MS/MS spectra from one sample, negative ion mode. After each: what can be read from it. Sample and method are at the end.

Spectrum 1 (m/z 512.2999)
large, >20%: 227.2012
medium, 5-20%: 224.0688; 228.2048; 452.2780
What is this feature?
Level 3: LPC 14:0 | C22H46NO7P | [M+HCOO]-. The spectrum gives chain length, not branching or attachment site. Eluted at 13.7 min. CE 30.
Peak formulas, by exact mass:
  452.2780: C21H43NO7P- loss of C2H4O2
  227.2012: C14H27O2-

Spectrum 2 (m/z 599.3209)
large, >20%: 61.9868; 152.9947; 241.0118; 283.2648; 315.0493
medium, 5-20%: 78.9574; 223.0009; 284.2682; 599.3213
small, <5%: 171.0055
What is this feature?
Fragments are those of a lysophosphatidylinositol. Mass fits LPI 18:0, C27H53O12P, as [M-H]-. Eluted at 13.6 min. CE 30.
Peak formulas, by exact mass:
  599.3213: C27H52O12P- (precursor)
  283.2648: C18H35O2-
  152.9947: C3H6O5P-
  78.9574: O3P-

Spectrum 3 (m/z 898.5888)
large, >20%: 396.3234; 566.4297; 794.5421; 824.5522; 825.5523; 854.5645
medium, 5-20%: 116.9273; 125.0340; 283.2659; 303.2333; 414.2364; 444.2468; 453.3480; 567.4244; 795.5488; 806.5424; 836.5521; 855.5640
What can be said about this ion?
Unassigned. Eluted at 13.3 min. CE 30.

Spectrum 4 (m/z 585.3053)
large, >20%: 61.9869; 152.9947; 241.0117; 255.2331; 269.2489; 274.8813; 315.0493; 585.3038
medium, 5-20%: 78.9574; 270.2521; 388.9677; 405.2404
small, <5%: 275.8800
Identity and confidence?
Fragments are those of a lysophosphatidylinositol. Mass fits LPI 17:0, C26H51O12P, as [M-H]-. Eluted at 13.5 min. CE 30.
Peak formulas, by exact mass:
  585.3038: C26H50O12P- (precursor)
  405.2404: C20H38O6P-
  269.2489: C17H33O2-
  255.2331: C16H31O2-
  152.9947: C3H6O5P-
  78.9574: O3P-

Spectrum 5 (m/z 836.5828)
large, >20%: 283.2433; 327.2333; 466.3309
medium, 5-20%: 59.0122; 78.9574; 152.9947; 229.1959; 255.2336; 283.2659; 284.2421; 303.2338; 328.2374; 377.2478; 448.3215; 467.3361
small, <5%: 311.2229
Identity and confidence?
Not annotated. Eluted at 13.6 min. CE 30.

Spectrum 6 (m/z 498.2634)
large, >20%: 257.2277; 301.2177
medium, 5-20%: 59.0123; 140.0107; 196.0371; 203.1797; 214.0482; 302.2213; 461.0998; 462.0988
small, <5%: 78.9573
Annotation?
Lipid: LPE 20:5 (C25H42NO7P, [M-H]-). Eluted at 13.5 min. CE 30.
Peak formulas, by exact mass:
  301.2177: C20H29O2-
  257.2277: C19H29-
  203.1797: C15H23-
  140.0107: C2H7NO4P-
  78.9573: O3P-
  59.0123: C2H3O2-

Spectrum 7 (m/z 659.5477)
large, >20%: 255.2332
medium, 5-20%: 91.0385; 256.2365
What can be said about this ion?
Composition C38H75O8-; not identified further. Eluted at 13.4 min. CE 30.
Peak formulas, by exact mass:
  255.2332: C16H31O2-
  91.0385: C3H7O3-

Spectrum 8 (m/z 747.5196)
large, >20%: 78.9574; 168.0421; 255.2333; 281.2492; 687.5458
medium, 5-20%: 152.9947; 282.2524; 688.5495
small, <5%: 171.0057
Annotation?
Ion C40H76O10P-, likely [M-H]- of C40H77O10P; structure open. Eluted at 13.5 min. CE 30.
Peak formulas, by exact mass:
  281.2492: C18H33O2-
  255.2333: C16H31O2-
  152.9947: C3H6O5P-
  78.9574: O3P-

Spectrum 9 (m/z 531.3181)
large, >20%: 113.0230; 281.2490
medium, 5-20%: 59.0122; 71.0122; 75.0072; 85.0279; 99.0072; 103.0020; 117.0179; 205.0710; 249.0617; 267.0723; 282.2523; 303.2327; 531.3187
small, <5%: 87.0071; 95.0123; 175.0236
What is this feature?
Ion C27H47O10-, likely [M-H]- of C27H48O10; structure open. Eluted at 13.4 min. CE 30.
Structure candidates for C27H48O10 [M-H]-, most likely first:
  CCCCCCCCC=CCCCCCCCC(=O)OCC(O)COC1OC(C(=O)O)C(O)C(O)C1O (in silico): 0.08
  CCCCCCCCC=CCCCCCCCC(=O)OCC(CO)OC1OC(C(=O)O)C(O)C(O)C1O (in silico): 0.05
  CCCCCCCCC=CCCCCCCCC(=O)OC(CO)COC1OC(C(=O)O)C(O)C(O)C1O (in silico): 0.04
  other: 0.83
Peak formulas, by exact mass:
  531.3187: C27H47O10- (precursor)
  303.2327: C20H31O2-
  281.2490: C18H33O2-
  267.0723: C9H15O9-
  249.0617: C9H13O8-
  205.0710: C8H13O6-
  175.0236: C6H7O6-
  117.0179: C4H5O4-
  113.0230: C5H5O3-
  103.0020: C3H3O4-
  99.0072: C4H3O3-
  95.0123: C5H3O2-
  87.0071: C3H3O3-
  85.0279: C4H5O2-
  75.0072: C2H3O3-
  71.0122: C3H3O2-
  59.0122: C2H3O2-

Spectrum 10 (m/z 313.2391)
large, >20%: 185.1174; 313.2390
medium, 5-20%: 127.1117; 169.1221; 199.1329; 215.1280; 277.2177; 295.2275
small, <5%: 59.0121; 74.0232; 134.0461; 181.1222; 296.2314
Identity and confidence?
Ion C18H33O4-, likely [M-H]- of C18H34O4; structure open. Eluted at 13.4 min. CE 30.
Structure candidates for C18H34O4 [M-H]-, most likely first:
  CCCCCCC1OC1C(O)CCCCCCCCC(=O)O (in silico): 0.15
  8-[3-(1-hydroxyoctyl)oxiran-2-yl]octanoic acid, CCCCCCCC(O)C1OC1CCCCCCCC(=O)O: 0.03
  other: 0.82
Peak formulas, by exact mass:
  313.2390: C18H33O4- (precursor)
  295.2275: C18H31O3- loss of H2O
  277.2177: C18H29O2- loss of 2 H2O
  215.1280: C11H19O4- loss of C7H14
  199.1329: C11H19O3-
  185.1174: C10H17O3-
  181.1222: C11H17O2-
  169.1221: C10H17O2-
  127.1117: C8H15O-
  59.0121: C2H3O2-

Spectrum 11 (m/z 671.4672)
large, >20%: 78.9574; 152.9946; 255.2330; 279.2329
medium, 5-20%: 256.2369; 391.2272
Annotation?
Ion C37H68O8P-, likely [M-H]- of C37H69O8P; structure open. Eluted at 13.8 min. CE 30.
Peak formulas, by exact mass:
  279.2329: C18H31O2-
  255.2330: C16H31O2-
  152.9946: C3H6O5P-
  78.9574: O3P-

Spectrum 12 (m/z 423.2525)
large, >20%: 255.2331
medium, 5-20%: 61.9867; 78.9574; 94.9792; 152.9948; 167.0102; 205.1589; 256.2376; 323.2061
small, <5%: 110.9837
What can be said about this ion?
Composition C20H40O7P-; not identified further. Eluted at 13.8 min. CE 30.
Peak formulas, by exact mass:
  255.2331: C16H31O2-
  205.1589: C14H21O-
  167.0102: C4H8O5P-
  152.9948: C3H6O5P-
  110.9837: CH4O4P-
  78.9574: O3P-

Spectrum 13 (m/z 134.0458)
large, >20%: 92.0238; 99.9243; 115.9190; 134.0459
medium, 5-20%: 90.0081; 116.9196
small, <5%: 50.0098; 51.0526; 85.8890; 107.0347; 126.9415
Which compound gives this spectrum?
No confident match or formula. Eluted at 13.6 min. CE 30.

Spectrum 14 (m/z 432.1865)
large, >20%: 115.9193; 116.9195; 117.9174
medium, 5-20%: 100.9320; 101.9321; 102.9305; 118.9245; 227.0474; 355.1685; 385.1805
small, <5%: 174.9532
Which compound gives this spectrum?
Not annotated. Eluted at 13.5 min. CE 30.

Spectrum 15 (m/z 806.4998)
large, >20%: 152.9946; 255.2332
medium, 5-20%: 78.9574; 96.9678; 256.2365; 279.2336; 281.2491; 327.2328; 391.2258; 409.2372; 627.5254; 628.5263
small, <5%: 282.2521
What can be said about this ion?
[M-H]- of PS 38:6, C44H74NO10P. Eluted at 13.8 min. CE 30.
Peak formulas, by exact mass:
  628.5263: C40H70NO4-
  327.2328: C22H31O2-
  281.2491: C18H33O2-
  279.2336: C18H31O2-
  255.2332: C16H31O2-
  152.9946: C3H6O5P-
  96.9678: H2O4P-
  78.9574: O3P-

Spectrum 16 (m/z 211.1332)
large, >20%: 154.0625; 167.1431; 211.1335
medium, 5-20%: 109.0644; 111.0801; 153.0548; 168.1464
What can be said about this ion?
Ion C12H19O3-, likely [M-H]- of C12H20O3; structure open. Eluted at 13.5 min. CE 30.
Structure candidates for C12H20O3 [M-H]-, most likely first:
  2-tert-butyl-5,5-dimethyl-4-oxohex-2-enoic acid, CC(C)(C)C(=O)C=C(C(=O)O)C(C)(C)C: 0.06
  3,3-bis(2-methylpropyl)oxolane-2,5-dione, CC(C)CC1(CC(C)C)CC(=O)OC1=O: 0.06
  3,5-ditert-butyl-5-hydroxyfuran-2-one, CC(C)(C)C1=CC(O)(C(C)(C)C)OC1=O: 0.06
  3,4-ditert-butyloxolane-2,5-dione, CC(C)(C)C1C(=O)OC(=O)C1C(C)(C)C: 0.03
  other: 0.79
Peak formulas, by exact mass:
  211.1335: C12H19O3- (precursor)
  167.1431: C11H19O- loss of CO2
  153.0548: C8H9O3- loss of C4H10
  111.0801: C7H11O-
  109.0644: C7H9O-

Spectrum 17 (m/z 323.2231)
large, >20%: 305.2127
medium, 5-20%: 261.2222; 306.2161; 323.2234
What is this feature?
Ion C19H31O4-, likely [M-H]- of C19H32O4; structure open. Eluted at 13.8 min. CE 30.
Structure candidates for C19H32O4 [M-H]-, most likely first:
  CCCCCC=CCC1C(O)CC(=O)C1CCCCCC(=O)O: 0.16
  CCCCCC=CCC1C2CC(OO2)C1CCCCCC(=O)O: 0.13
  5-butyl-2-(7-carboxyheptyl)cyclohex-3-ene-1-carboxylic acid, CCCCC1C=CC(CCCCCCCC(=O)O)C(C(=O)O)C1: 0.09
  O=C(O)CCCCCCCC1=C(CCCCCCCC(=O)O)C1 (in silico): 0.04
  other: 0.58
Peak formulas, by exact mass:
  323.2234: C19H31O4- (precursor)
  305.2127: C19H29O3- loss of H2O
  261.2222: C18H29O- loss of CH2O3

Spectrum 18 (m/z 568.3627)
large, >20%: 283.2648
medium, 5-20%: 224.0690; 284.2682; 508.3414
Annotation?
Fragments are those of a lysophosphatidylcholine. Mass fits LPC 18:0, C26H54NO7P, as [M+HCOO]-. Eluted at 13.7 min. CE 30.
Peak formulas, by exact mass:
  283.2648: C18H35O2-

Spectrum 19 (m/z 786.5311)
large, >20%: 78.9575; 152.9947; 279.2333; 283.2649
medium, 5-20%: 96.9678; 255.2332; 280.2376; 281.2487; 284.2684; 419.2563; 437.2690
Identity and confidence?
Ion C42H77NO10P-, likely [M-H]- of C42H78NO10P; structure open. Class: Glycerophospholipids. Eluted at 13.6 min. CE 30.
Peak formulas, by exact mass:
  283.2649: C18H35O2-
  281.2487: C18H33O2-
  279.2333: C18H31O2-
  255.2332: C16H31O2-
  152.9947: C3H6O5P-
  96.9678: H2O4P-
  78.9575: O3P-

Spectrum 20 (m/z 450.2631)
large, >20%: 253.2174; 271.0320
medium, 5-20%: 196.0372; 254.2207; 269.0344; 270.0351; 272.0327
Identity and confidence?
Level 3: LPE 16:1 | C21H42NO7P | [M-H]-. Eluted at 13.8 min. CE 30.
Peak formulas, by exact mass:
  253.2174: C16H29O2-

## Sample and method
Organism or sample type: Mus musculus
Acquired on: Thermo Q Exactive Orbitrap
Material: kidney
Strain: C57BL/6
Treatment: unilateral ischemia-reperfusion (UIR)
Method: negative mode
Time: day 21 after surgery
Run details: surgery: UIR
Study: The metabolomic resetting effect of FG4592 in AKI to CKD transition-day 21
